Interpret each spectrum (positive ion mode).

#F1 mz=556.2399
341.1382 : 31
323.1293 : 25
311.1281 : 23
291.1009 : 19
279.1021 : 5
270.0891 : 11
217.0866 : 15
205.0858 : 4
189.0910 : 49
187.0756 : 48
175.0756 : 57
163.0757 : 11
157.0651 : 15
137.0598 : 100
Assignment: [M+NH4]+ of C26H34O12; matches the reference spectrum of COc1cc(C(O)C2COC(c3ccc(OC4OC(CO)C(O)C(O)C4O)c(OC)c3)C2CO)ccc1O. Regioisomers cannot be ruled out by MS2. It comes off at 1.7 min.
Annotated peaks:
137.0598 C8H9O2+
157.0651 C11H9O+
163.0757 C10H11O2+
175.0756 C11H11O2+
187.0756 C12H11O2+
189.0910 C12H13O2+
205.0858 C12H13O3+
217.0866 C13H13O3+
270.0891 C16H14O4+•
279.1021 C18H15O3+
291.1009 C19H15O3+

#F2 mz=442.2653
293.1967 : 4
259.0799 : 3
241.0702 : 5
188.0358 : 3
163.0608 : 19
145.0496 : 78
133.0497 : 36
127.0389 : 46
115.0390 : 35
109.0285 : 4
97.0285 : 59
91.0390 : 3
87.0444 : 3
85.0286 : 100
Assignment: [M+NH4]+ of 2-octoxy-6-[[(2S,3R,4S,5R)-3,4,5-trihydroxyoxan-2-yl]oxymethyl]oxane-3,4,5-triol (C19H36O10); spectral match. CCCCCCCCOC1OC(COC2OCC(O)C(O)C2O)C(O)C(O)C1O Regioisomers cannot be ruled out by MS2. It comes off at 3.0 min.
Annotated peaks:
85.0286 C4H5O2+
87.0444 C4H7O2+
91.0390 C3H7O3+
97.0285 C5H5O2+
109.0285 C6H5O2+
115.0390 C5H7O3+
127.0389 C6H7O3+
133.0497 C5H9O4+
145.0496 C6H9O4+
163.0608 C6H11O5+
241.0702 C11H13O6+
293.1967 C14H29O6+ (loss of C5H11NO4)

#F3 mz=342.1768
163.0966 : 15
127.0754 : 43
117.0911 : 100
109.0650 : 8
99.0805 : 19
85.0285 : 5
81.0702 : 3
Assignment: Ion C13H28NO9+, likely [M+NH4]+ of C13H24O9; structure open. It comes off at 1.7 min.
Annotated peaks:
85.0285 C4H5O2+
99.0805 C6H11O+
109.0650 C7H9O+
117.0911 C6H13O2+
127.0754 C7H11O2+
163.0966 C7H15O4+ (loss of C6H13NO5)

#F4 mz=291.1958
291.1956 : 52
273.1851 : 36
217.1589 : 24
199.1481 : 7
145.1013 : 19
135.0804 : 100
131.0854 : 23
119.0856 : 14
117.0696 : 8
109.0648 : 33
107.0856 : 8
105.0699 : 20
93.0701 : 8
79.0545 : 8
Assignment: Composition C18H27O3+; not identified further. It comes off at 4.2 min.
Annotated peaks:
79.0545 C6H7+
93.0701 C7H9+ (loss of C11H18O3)
105.0699 C8H9+ (loss of C10H18O3)
107.0856 C8H11+ (loss of C10H16O3)
109.0648 C7H9O+ (loss of C11H18O2)
117.0696 C9H9+ (loss of C9H18O3)
119.0856 C9H11+ (loss of C9H16O3)
131.0854 C10H11+ (loss of C8H16O3)
135.0804 C9H11O+ (loss of C9H16O2)
145.1013 C11H13+ (loss of C7H14O3)
199.1481 C15H19+ (loss of C3H8O3)
217.1589 C15H21O+ (loss of C3H6O2)
273.1851 C18H25O2+ (loss of H2O)
291.1956 precursor

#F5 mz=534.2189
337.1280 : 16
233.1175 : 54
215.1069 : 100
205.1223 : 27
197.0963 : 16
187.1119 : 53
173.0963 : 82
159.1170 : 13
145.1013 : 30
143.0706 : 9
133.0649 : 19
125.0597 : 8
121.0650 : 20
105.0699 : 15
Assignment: Ion C23H36NO13+, likely [M+NH4]+ of C23H32O13; structure open. It comes off at 2.9 min.
Annotated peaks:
105.0699 C8H9+
121.0650 C8H9O+
125.0597 C7H9O2+
133.0649 C9H9O+
143.0706 C7H11O3+
145.1013 C11H13+
159.1170 C12H15+
173.0963 C12H13O+
187.1119 C13H15O+
197.0963 C14H13O+
205.1223 C13H17O2+
215.1069 C14H15O2+
233.1175 C14H17O3+
337.1280 C17H21O7+ (loss of C6H15NO6)

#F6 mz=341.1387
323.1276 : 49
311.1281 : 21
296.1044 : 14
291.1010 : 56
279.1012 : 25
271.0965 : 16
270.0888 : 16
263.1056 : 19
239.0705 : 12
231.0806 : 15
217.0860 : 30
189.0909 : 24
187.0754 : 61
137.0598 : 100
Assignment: Composition C20H21O5+; not identified further. It comes off at 2.1 min.
Annotated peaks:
137.0598 C8H9O2+
187.0754 C12H11O2+ (loss of C8H10O3)
189.0909 C12H13O2+ (loss of C8H8O3)
217.0860 C13H13O3+ (loss of C7H8O2)
231.0806 C17H11O+ (loss of C3H10O4)
239.0705 C15H11O3+ (loss of C5H10O2)
270.0888 C16H14O4+•
271.0965 C16H15O4+ (loss of C4H6O)
279.1012 C18H15O3+ (loss of C2H6O2)
291.1010 C19H15O3+ (loss of CH6O2)
296.1044 C18H16O4+•
311.1281 C19H19O4+ (loss of CH2O)
323.1276 C20H19O4+ (loss of H2O)

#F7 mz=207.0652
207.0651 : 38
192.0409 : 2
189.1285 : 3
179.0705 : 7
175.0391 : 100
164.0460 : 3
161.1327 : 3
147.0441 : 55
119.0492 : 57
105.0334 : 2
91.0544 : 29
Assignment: Composition C11H11O4+; not identified further. It comes off at 2.9 min.
Annotated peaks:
91.0544 C7H7+ (loss of C4H4O4)
119.0492 C8H7O+ (loss of C3H4O3)
147.0441 C9H7O2+ (loss of C2H4O2)
175.0391 C10H7O3+ (loss of CH4O)
179.0705 C10H11O3+ (loss of CO)
207.0651 precursor

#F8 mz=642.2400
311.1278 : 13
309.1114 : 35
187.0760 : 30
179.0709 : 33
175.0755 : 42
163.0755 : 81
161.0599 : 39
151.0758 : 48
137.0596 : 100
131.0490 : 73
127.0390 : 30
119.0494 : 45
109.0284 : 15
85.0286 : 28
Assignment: Ion C29H40NO15+, likely [M+NH4]+ of C29H36O15; structure open. It comes off at 2.4 min.
Annotated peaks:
85.0286 C4H5O2+
109.0284 C6H5O2+
119.0494 C8H7O+
127.0390 C6H7O3+
131.0490 C9H7O+
137.0596 C8H9O2+
151.0758 C9H11O2+
161.0599 C10H9O2+
163.0755 C10H11O2+
175.0755 C11H11O2+
179.0709 C10H11O3+
187.0760 C12H11O2+
309.1114 C19H17O4+
311.1278 C19H19O4+
Ranked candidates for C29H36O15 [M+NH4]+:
COc1cc(C=CCO)ccc1OC(CO)C(O)c1ccc(OC2OC(COC(=O)CC(=O)O)C(O)C(O)C2O)c(OC)c1 (in silico) 6%
COc1cc(C(OC2OC(COC(=O)CC(=O)O)C(O)C(O)C2O)C(CO)Oc2ccc(C=CCO)cc2OC)ccc1O (in silico) 4%
none of these 90%

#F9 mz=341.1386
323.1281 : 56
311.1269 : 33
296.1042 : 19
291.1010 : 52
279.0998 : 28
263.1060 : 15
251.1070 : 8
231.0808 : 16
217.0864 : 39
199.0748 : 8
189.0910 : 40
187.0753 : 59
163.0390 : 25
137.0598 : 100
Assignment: Composition C20H21O5+; not identified further. It comes off at 2.9 min.
Annotated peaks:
137.0598 C8H9O2+
163.0390 C9H7O3+ (loss of C11H14O2)
187.0753 C12H11O2+ (loss of C8H10O3)
189.0910 C12H13O2+ (loss of C8H8O3)
199.0748 C13H11O2+ (loss of C7H10O3)
217.0864 C13H13O3+ (loss of C7H8O2)
231.0808 C17H11O+ (loss of C3H10O4)
251.1070 C17H15O2+ (loss of C3H6O3)
263.1060 C18H15O2+ (loss of C2H6O3)
291.1010 C19H15O3+ (loss of CH6O2)
296.1042 C18H16O4+•
311.1269 C19H19O4+ (loss of CH2O)
323.1281 C20H19O4+ (loss of H2O)

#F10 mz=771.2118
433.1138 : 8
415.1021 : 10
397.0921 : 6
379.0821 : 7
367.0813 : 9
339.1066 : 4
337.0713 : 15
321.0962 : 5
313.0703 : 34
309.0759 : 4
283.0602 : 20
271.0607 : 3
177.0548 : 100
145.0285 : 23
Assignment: Composition C37H39O18+; not identified further. It comes off at 2.7 min.
Annotated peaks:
145.0285 C9H5O2+
177.0548 C10H9O3+
283.0602 C16H11O5+
313.0703 C17H13O6+
321.0962 C16H17O7+
337.0713 C19H13O6+
367.0813 C20H15O7+
379.0821 C21H15O7+
397.0921 C21H17O8+
415.1021 C21H19O9+
433.1138 C21H21O10+

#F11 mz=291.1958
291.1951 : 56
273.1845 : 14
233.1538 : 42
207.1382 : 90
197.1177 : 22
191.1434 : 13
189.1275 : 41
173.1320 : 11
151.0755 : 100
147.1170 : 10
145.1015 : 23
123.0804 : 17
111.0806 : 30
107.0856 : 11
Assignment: Composition C18H27O3+; not identified further. It comes off at 4.0 min.
Annotated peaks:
107.0856 C8H11+ (loss of C10H16O3)
111.0806 C7H11O+ (loss of C11H16O2)
123.0804 C8H11O+ (loss of C10H16O2)
145.1015 C11H13+ (loss of C7H14O3)
147.1170 C11H15+ (loss of C7H12O3)
151.0755 C9H11O2+ (loss of C9H16O)
173.1320 C13H17+ (loss of C5H10O3)
189.1275 C13H17O+ (loss of C5H10O2)
191.1434 C13H19O+ (loss of C5H8O2)
197.1177 C11H17O3+ (loss of C7H10)
207.1382 C13H19O2+ (loss of C5H8O)
233.1538 C15H21O2+ (loss of C3H6O)
273.1845 C18H25O2+ (loss of H2O)
291.1951 precursor

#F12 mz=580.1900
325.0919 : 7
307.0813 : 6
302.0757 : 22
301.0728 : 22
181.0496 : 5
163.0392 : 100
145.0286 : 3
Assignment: Composition C23H34NO16+; not identified further. It comes off at 2.0 min.
Annotated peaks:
163.0392 C9H7O3+
181.0496 C9H9O4+
301.0728 C19H11NO3+•
307.0813 C15H15O7+
325.0919 C15H17O8+

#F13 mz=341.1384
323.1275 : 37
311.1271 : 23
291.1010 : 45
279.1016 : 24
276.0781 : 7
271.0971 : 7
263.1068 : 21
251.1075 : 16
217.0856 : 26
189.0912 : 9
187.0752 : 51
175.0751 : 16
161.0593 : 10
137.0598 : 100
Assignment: Composition C20H21O5+; not identified further. It comes off at 2.0 min.
Annotated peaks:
137.0598 C8H9O2+
161.0593 C10H9O2+ (loss of C10H12O3)
175.0751 C11H11O2+ (loss of C9H10O3)
187.0752 C12H11O2+ (loss of C8H10O3)
189.0912 C12H13O2+ (loss of C8H8O3)
217.0856 C13H13O3+ (loss of C7H8O2)
251.1075 C17H15O2+ (loss of C3H6O3)
263.1068 C18H15O2+ (loss of C2H6O3)
271.0971 C16H15O4+ (loss of C4H6O)
279.1016 C18H15O3+ (loss of C2H6O2)
291.1010 C19H15O3+ (loss of CH6O2)
311.1271 C19H19O4+ (loss of CH2O)
323.1275 C20H19O4+ (loss of H2O)

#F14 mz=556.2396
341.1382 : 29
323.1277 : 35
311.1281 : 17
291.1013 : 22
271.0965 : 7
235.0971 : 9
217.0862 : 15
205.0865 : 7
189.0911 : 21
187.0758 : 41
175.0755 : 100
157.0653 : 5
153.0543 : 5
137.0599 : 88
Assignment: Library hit: OC(c1ccc(O)c(OC)c1)C1COC(c2ccc(OC3OC(CO)C(O)C(O)C3O)c(OC)c2)C1CO; C26H34O12; [M+NH4]+. The spectrum does not separate it from olivil 4-O-glucopyranoside (COc1cc(CC2(O)COC(c3ccc(OC4OC(CO)C(O)C(O)C4O)c(OC)c3)C2CO)ccc1O). It comes off at 1.9 min.
Annotated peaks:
137.0599 C8H9O2+
153.0543 C8H9O3+
157.0653 C11H9O+
175.0755 C11H11O2+
187.0758 C12H11O2+
189.0911 C12H13O2+
205.0865 C12H13O3+
217.0862 C13H13O3+
271.0965 C16H15O4+
291.1013 C19H15O3+

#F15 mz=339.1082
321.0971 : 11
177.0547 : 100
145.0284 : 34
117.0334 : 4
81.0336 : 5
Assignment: Composition C16H19O8+; not identified further. It comes off at 2.1 min.
Annotated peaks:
81.0336 C5H5O+
145.0284 C9H5O2+ (loss of C7H14O6)
177.0547 C10H9O3+ (loss of C6H10O5)
321.0971 C16H17O7+ (loss of H2O)

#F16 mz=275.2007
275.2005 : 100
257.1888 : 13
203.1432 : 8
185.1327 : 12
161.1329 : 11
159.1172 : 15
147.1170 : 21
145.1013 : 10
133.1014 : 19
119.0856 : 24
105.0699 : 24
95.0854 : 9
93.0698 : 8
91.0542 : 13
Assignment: Composition C18H27O2+; not identified further. It comes off at 4.4 min.
Annotated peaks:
91.0542 C7H7+ (loss of C11H20O2)
93.0698 C7H9+ (loss of C11H18O2)
95.0854 C7H11+ (loss of C11H16O2)
105.0699 C8H9+ (loss of C10H18O2)
119.0856 C9H11+ (loss of C9H16O2)
133.1014 C10H13+ (loss of C8H14O2)
145.1013 C11H13+ (loss of C7H14O2)
147.1170 C11H15+ (loss of C7H12O2)
159.1172 C12H15+ (loss of C6H12O2)
161.1329 C12H17+ (loss of C6H10O2)
185.1327 C14H17+ (loss of C4H10O2)
203.1432 C14H19O+ (loss of C4H8O)
275.2005 precursor

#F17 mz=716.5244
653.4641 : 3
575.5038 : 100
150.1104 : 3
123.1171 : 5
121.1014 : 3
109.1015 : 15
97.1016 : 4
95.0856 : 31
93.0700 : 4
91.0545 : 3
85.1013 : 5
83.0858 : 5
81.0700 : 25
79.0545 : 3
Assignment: PE 34:2, C39H74NO8P, [M+H]+; phosphatidylethanolamine by its class-specific fragments. Only the total of carbons and double bonds is known. It comes off at 4.9 min.
Annotated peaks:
81.0700 C6H9+
83.0858 C6H11+
85.1013 C6H13+
95.0856 C7H11+
109.1015 C8H13+
123.1171 C9H15+
575.5038 C37H67O4+ (loss of C2H8NO4P)

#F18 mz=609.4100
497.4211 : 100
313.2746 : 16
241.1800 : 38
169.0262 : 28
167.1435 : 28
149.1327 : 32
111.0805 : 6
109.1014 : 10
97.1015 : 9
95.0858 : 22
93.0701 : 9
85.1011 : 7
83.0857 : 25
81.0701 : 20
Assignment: Ion C31H62O9P+, likely [M+H]+ of C31H61O9P; structure open. It comes off at 4.8 min.
Annotated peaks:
81.0701 C6H9+
83.0857 C6H11+
85.1011 C6H13+
93.0701 C7H9+
95.0858 C7H11+
97.1015 C7H13+
109.1014 C8H13+
111.0805 C7H11O+
149.1327 C11H17+
167.1435 C11H19O+
169.0262 C4H10O5P+
241.1800 C14H25O3+
313.2746 C19H37O3+
497.4211 C30H57O5+ (loss of CH5O4P)
Ranked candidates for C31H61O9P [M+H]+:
CCCCCCCCCCCCCCCC(=O)OCC(COP(=O)(O)OC)OC(=O)CCCCCCCCCCO (in silico) 16%
CCCCCCCCCCCCCCCC(=O)OC(COC(=O)CCCCCCCCCCO)COP(=O)(O)OC (in silico) 3%
none of these 81%

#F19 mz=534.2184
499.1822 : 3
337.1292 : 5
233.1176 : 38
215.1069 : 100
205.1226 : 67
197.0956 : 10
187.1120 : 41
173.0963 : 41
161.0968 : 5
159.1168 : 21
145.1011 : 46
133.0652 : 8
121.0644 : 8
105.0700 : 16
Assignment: Ion C23H36NO13+, likely [M+NH4]+ of C23H32O13; structure open. It comes off at 3.0 min.
Annotated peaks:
105.0700 C8H9+
121.0644 C8H9O+
133.0652 C9H9O+
145.1011 C11H13+
159.1168 C12H15+
161.0968 C11H13O+
173.0963 C12H13O+
187.1120 C13H15O+
197.0956 C14H13O+
205.1226 C13H17O2+
215.1069 C14H15O2+
233.1176 C14H17O3+
337.1292 C17H21O7+ (loss of C6H15NO6)

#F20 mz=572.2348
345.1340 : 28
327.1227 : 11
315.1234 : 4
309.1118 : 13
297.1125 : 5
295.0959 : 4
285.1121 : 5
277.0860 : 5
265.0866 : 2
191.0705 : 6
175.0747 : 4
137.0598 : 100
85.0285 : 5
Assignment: Ion C26H38NO13+, likely [M+NH4]+ of C26H34O13; structure open. It comes off at 1.7 min.
Annotated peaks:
85.0285 C4H5O2+
137.0598 C8H9O2+
191.0705 C11H11O3+
277.0860 C18H13O3+
285.1121 C17H17O4+
295.0959 C18H15O4+
297.1125 C18H17O4+
309.1118 C19H17O4+
345.1340 C19H21O6+
Ranked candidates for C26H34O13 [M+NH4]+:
COc1cc(C2OCC(O)(Cc3ccc(OC4OC(CO)C(O)C(O)C4O)c(OC)c3)C2(O)CO)ccc1O 6%
COc1cc(CC2(O)COC(c3ccc(OC4OC(CO)C(O)C(O)C4O)c(OC)c3)C2(O)CO)ccc1O 4%
none of these 90%

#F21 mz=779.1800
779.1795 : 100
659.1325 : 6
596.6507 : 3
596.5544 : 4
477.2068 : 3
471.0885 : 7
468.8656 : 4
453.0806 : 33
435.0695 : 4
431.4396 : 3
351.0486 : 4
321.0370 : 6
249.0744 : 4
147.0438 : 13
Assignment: [M+Na]+ of C36H36O18: Isoorientin 2''-[p-coumaroyl-(->6)-glucoside], O=C(C=Cc1ccc(O)cc1)OCC1OC(OC2C(c3c(O)cc4oc(-c5ccc(O)c(O)c5)cc(=O)c4c3O)OC(CO)C(O)C2O)C(O)C(O)C1O, or an isomer much like it. It comes off at 2.4 min.
Annotated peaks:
147.0438 C9H7O2+
249.0744 C11H14NaO5+
321.0370 C16H10NaO6+
351.0486 C17H12NaO7+
435.0695 C21H16NaO9+
471.0885 C21H20NaO11+
477.2068 C32H29O4+
779.1795 precursor
Ranked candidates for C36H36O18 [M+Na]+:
Isoorientin 2''-[p-coumaroyl-(->6)-glucoside], O=C(C=Cc1ccc(O)cc1)OCC1OC(OC2C(c3c(O)cc4oc(-c5ccc(O)c(O)c5)cc(=O)c4c3O)OC(CO)C(O)C2O)C(O)C(O)C1O 25%
none of these 75%

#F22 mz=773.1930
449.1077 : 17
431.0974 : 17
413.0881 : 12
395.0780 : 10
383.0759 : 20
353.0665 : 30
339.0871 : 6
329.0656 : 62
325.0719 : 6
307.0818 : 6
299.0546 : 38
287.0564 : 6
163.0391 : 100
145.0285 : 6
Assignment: Ion C36H37O19+, likely [M+H]+ of C36H36O19; structure open. It comes off at 2.4 min.
Annotated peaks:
145.0285 C9H5O2+
163.0391 C9H7O3+
299.0546 C16H11O6+
307.0818 C15H15O7+
325.0719 C18H13O6+
329.0656 C17H13O7+
339.0871 C19H15O6+
353.0665 C19H13O7+
383.0759 C20H15O8+
413.0881 C21H17O9+
431.0974 C21H19O10+
449.1077 C21H21O11+
Ranked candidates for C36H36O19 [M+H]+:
O=C(C=Cc1ccc(O)c(O)c1)OCC1OC(OC2C(c3c(O)cc4oc(-c5ccc(O)c(O)c5)cc(=O)c4c3O)OC(CO)C(O)C2O)C(O)C(O)C1O (in silico) 14%
O=C(C=Cc1ccc(O)c(O)c1)OCC1OC(Oc2cc3oc(-c4ccc(O)c(O)c4)cc(=O)c3c(O)c2C2OC(CO)C(O)C(O)C2O)C(O)C(O)C1O (in silico) 6%
none of these 80%

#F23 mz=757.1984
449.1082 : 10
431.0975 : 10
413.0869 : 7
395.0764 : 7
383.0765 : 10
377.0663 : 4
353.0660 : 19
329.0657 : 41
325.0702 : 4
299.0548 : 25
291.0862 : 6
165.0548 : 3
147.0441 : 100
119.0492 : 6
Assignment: Level 3: C36H36O18 | [M+H]+ | Isoorientin-2''-O-(6'''-(E)-P-coumaroyl)-glucoside or isomer | O=C(C=Cc1ccc(O)cc1)OCC1OC(OC2C(c3c(O)cc4oc(-c5ccc(O)c(O)c5)cc(=O)c4c3O)OC(CO)C(O)C2O)C(O)C(O)C1O. It comes off at 2.4 min.
Annotated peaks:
147.0441 C9H7O2+
165.0548 C9H9O3+
291.0862 C15H15O6+
299.0548 C16H11O6+
329.0657 C17H13O7+
353.0660 C19H13O7+
377.0663 C21H13O7+
383.0765 C20H15O8+
413.0869 C21H17O9+
449.1082 C21H21O11+

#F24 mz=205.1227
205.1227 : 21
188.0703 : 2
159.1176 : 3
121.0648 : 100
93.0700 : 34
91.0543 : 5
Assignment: Composition C13H17O2+; not identified further. It comes off at 1.5 min.
Annotated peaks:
91.0543 C7H7+ (loss of C6H10O2)
93.0700 C7H9+ (loss of C6H8O2)
121.0648 C8H9O+ (loss of C5H8O)
205.1227 precursor

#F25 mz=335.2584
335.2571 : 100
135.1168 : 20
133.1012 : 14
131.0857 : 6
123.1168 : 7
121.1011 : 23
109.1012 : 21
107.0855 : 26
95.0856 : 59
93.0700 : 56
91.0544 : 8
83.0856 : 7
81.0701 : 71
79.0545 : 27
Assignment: Composition C21H35O3+; not identified further. It comes off at 4.8 min.
Annotated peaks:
79.0545 C6H7+
81.0701 C6H9+
83.0856 C6H11+
91.0544 C7H7+
93.0700 C7H9+
95.0856 C7H11+
107.0855 C8H11+
109.1012 C8H13+
121.1011 C9H13+
123.1168 C9H15+
131.0857 C10H11+
133.1012 C10H13+
135.1168 C10H15+
335.2571 precursor

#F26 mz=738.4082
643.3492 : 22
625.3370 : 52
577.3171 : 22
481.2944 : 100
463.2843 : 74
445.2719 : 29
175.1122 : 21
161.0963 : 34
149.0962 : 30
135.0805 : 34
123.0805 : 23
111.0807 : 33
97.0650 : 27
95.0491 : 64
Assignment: Level 3: C38H56O13 | [M+NH4]+ | Cucurbitacin B 2-O-beta-D-glucoside or isomer | CC(=O)OC(C)(C)C=CC(=O)C(C)(O)C1C(O)CC2(C)C3CC=C4C(CC(OC5OC(CO)C(O)C(O)C5O)C(=O)C4(C)C)C3(C)C(=O)CC12C. It comes off at 3.5 min.
Annotated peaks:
95.0491 C6H7O+
97.0650 C6H9O+
111.0807 C7H11O+
123.0805 C8H11O+
135.0805 C9H11O+
149.0962 C10H13O+
161.0963 C11H13O+
175.1122 C12H15O+
481.2944 C30H41O5+

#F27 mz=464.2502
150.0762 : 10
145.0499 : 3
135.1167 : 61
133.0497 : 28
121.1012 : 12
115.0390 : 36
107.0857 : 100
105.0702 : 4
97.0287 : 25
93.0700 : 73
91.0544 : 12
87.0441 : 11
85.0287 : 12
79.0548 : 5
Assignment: C21H34O10, [M+NH4]+: CC1(C)C2CC=C(COC3OC(COC4OCC(O)(CO)C4O)C(O)C(O)C3O)C1C2 or an isomer (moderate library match). It comes off at 3.1 min.
Annotated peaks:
79.0548 C6H7+
85.0287 C4H5O2+
87.0441 C4H7O2+
91.0544 C7H7+
93.0700 C7H9+
97.0287 C5H5O2+
105.0702 C8H9+
107.0857 C8H11+
115.0390 C5H7O3+
133.0497 C5H9O4+
135.1167 C10H15+
145.0499 C6H9O4+
150.0762 C5H12NO4+

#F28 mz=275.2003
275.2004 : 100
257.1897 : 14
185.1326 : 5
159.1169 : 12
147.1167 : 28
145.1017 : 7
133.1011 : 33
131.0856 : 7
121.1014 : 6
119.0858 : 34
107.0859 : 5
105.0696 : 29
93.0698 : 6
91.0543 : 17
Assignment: Composition C18H27O2+; not identified further. It comes off at 4.7 min.
Annotated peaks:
91.0543 C7H7+ (loss of C11H20O2)
93.0698 C7H9+ (loss of C11H18O2)
105.0696 C8H9+ (loss of C10H18O2)
107.0859 C8H11+ (loss of C10H16O2)
119.0858 C9H11+ (loss of C9H16O2)
121.1014 C9H13+ (loss of C9H14O2)
131.0856 C10H11+ (loss of C8H16O2)
133.1011 C10H13+ (loss of C8H14O2)
145.1017 C11H13+ (loss of C7H14O2)
147.1167 C11H15+ (loss of C7H12O2)
159.1169 C12H15+ (loss of C6H12O2)
185.1326 C14H17+ (loss of C4H10O2)
257.1897 C18H25O+ (loss of H2O)
275.2004 precursor

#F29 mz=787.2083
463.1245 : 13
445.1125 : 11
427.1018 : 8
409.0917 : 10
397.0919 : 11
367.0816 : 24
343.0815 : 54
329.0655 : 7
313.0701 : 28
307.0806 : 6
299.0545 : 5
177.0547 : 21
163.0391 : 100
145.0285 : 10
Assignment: Ion C37H39O19+, likely [M+H]+ of C37H38O19; structure open. Likely class: Flavonoids. It comes off at 2.5 min.
Annotated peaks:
145.0285 C9H5O2+
163.0391 C9H7O3+
177.0547 C10H9O3+
299.0545 C16H11O6+
307.0806 C15H15O7+
313.0701 C17H13O6+
329.0655 C17H13O7+
343.0815 C18H15O7+
367.0816 C20H15O7+
397.0919 C21H17O8+
409.0917 C22H17O8+
427.1018 C22H19O9+
445.1125 C22H21O10+
463.1245 C22H23O11+
Ranked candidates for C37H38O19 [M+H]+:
COc1cc(-c2cc(=O)c3c(O)c(C4OC(CO)C(O)C(O)C4OC4OC(COC(=O)C=Cc5ccc(O)c(O)c5)C(O)C(O)C4O)c(O)cc3o2)ccc1O (in silico) 9%
COc1cc2oc(-c3ccc(O)c(O)c3)cc(=O)c2c(O)c1C1OC(CO)C(O)C(O)C1OC1OC(COC(=O)C=Cc2ccc(O)c(O)c2)C(O)C(O)C1O (in silico) 6%
none of these 85%

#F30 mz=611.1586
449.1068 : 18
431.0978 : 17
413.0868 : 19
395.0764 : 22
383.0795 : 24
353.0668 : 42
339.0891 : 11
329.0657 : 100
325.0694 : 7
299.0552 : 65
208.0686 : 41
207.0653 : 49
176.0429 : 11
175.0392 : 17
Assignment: Composition C27H31O16+; not identified further. It comes off at 2.2 min.
Annotated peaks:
175.0392 C10H7O3+
207.0653 C11H11O4+
299.0552 C16H11O6+
329.0657 C17H13O7+
353.0668 C19H13O7+
413.0868 C21H17O9+ (loss of C6H14O7)
431.0978 C21H19O10+ (loss of C6H12O6)
449.1068 C21H21O11+ (loss of C6H10O5)

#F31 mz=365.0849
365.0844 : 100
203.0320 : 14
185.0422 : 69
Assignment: Ion C15H18NaO9+, likely [M+Na]+ of C15H18O9; structure open. It comes off at 1.4 min.
Annotated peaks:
185.0422 C6H10NaO5+ (loss of C9H8O4)
203.0320 C9H8NaO4+ (loss of C6H10O5)
365.0844 precursor
Ranked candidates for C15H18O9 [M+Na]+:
Caffeic acid hexoside, O=C(C=Cc1ccc(O)c(O)c1)OC1OC(CO)C(O)C(O)C1O 23%
Caffeic acid 3-glucoside, O=C(O)C=Cc1ccc(O)c(OC2OC(CO)C(O)C(O)C2O)c1 7%
Glucocaffeic acid, O=C(O)C=Cc1ccc(OC2OC(CO)C(O)C(O)C2O)c(O)c1 5%
O=C(O)C(=Cc1ccc(O)cc1)OC1OC(CO)C(O)C(O)C1O 3%
none of these 62%

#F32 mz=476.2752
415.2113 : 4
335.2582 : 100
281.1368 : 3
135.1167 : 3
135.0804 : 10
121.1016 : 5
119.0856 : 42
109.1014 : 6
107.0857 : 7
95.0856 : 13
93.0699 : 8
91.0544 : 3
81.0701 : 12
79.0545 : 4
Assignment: Composition C23H43NO7P+; not identified further. It comes off at 4.8 min.
Annotated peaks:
79.0545 C6H7+
81.0701 C6H9+
93.0699 C7H9+
95.0856 C7H11+
107.0857 C8H11+
109.1014 C8H13+
119.0856 C9H11+
121.1016 C9H13+
135.0804 C9H11O+
335.2582 C21H35O3+ (loss of C2H8NO4P)

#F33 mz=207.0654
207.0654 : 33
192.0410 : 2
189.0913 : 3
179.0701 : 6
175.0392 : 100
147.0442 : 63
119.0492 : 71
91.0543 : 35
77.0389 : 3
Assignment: Composition C11H11O4+; not identified further. It comes off at 2.1 min.
Annotated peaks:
91.0543 C7H7+ (loss of C4H4O4)
119.0492 C8H7O+ (loss of C3H4O3)
147.0442 C9H7O2+ (loss of C2H4O2)
175.0392 C10H7O3+ (loss of CH4O)
179.0701 C10H11O3+ (loss of CO)
207.0654 precursor

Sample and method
Source: Cucumis melo
Instrument: q-exactive
Material: leaf
Time: 45 days plant
Treatment: untreated seeds (control)
Dataset: Bacterized plants 2 - control and 3610
